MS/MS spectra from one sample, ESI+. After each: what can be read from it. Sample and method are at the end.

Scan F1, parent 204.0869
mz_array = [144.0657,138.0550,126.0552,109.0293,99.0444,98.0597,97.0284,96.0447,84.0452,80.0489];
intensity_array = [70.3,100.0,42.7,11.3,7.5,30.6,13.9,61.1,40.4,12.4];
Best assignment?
Peaks explained: 144.0657 C6H10NO3+, 138.0550 C7H8NO2+, 126.0552 C6H8NO2+, 96.0447 C5H6NO+. Composition C8H14NO5+; not identified further. Likely class: Organooxygen compounds. tR 18 s.
Structure candidates for C8H15NO6 [M+H-H2O]+, most likely first: N-acetylglucosamine, CC(=O)NC1C(O)OC(CO)C(O)C1O (0.06); N-Acetyl-D-Mannosamine, CC(=O)NC(C=O)C(O)C(O)C(O)CO (0.04); none of these (0.90)

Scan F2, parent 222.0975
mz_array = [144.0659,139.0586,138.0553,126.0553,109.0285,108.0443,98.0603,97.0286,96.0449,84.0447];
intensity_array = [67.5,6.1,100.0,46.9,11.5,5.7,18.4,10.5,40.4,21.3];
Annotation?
Assigned ions: 144.0659 C6H10NO3+, 138.0553 C7H8NO2+, 126.0553 C6H8NO2+, 98.0603 C5H8NO+, 96.0449 C5H6NO+, 84.0447 C4H6NO+. Likely formula C8H15NO6 ([M+H]+, ion C8H16NO6+). Likely class: Organooxygen compounds. tR 18 s.
Structure candidates for C8H15NO6 [M+H]+, most likely first: N-acetylglucosamine, CC(=O)NC1C(O)OC(CO)C(O)C1O (0.38); N-Acetyl-D-Mannosamine, CC(=O)NC(C=O)C(O)C(O)C(O)CO (0.11); CC(=O)NC(C(=O)C(O)CO)C(O)CO (0.04); none of these (0.47)

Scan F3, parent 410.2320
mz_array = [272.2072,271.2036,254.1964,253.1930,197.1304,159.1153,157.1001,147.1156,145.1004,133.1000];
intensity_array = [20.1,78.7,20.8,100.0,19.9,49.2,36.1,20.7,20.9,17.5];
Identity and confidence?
Main product ions: 271.2036 C19H27O+, 253.1930 C19H25+, 159.1153 C12H15+. Composition C22H36NO4S+; not identified further. tR 199 s.

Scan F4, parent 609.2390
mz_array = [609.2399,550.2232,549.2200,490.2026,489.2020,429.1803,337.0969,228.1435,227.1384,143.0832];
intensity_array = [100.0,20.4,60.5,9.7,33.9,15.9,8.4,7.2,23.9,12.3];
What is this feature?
Main product ions: 549.2200 C31H31F2N2O5+, 143.0832 C6H11N2O2+. Precursor ion composition C33H35F2N2O7+; no structure assigned. tR 317 s.

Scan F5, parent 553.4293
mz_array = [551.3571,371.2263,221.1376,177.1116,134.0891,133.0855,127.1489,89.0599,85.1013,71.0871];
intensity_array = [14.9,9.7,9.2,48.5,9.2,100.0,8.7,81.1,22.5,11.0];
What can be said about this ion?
Fragment formulas: 133.0855 C6H13O3+, 89.0599 C4H9O2+. Likely formula C29H60O9 ([M+H]+, ion C29H61O9+). tR 439 s.
Structure candidates for C29H60O9 [M+H]+, most likely first: CCCCCCCCCCCCCOCCOCCOCCOCCOCCOCCOCCOCCO (0.36); CC(C)CCCCCCCCCCOCCOCCOCCOCCOCCOCCOCCOCCO (0.05); none of these (0.59)

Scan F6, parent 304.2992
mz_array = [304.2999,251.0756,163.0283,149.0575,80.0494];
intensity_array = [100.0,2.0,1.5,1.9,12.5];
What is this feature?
Composition C21H38N+; not identified further. tR 466 s.

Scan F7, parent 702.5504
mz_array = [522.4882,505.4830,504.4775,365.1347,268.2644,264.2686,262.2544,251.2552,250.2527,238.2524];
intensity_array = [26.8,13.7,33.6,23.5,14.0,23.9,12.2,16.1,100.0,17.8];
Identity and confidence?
Likely formula C39H75NO9 ([M+H]+, ion C39H76NO9+). tR 569 s.

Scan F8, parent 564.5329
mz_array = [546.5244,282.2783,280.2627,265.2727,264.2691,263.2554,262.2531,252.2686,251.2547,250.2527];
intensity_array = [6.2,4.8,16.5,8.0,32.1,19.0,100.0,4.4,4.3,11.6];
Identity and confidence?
Main product ions: 264.2691 C18H34N+, 262.2531 C18H32N+. Level 3: Cer 36:2;O2 | C36H69NO3 | [M+H]+. Only the total of carbons and double bonds is known. tR 655 s.

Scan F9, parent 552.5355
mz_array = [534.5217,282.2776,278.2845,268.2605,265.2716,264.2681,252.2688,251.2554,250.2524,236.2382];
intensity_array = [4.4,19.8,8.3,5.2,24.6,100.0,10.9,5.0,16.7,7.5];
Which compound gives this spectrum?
Fragments: 282.2776 C18H36NO+, 264.2681 C18H34N+. Head-group and chain ions give ceramide: Cer 18:1;O2/17:0, C35H69NO3, [M+H]+. tR 670 s.

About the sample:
Organism or sample type: Homo sapiens
Instrument: maXis
Preparation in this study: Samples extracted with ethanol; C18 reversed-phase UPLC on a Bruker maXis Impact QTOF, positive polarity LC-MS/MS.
Clinical group: healthy late preterm infant
Material: feces
Method: C18 RP-UPLC maXis Impact positive mode
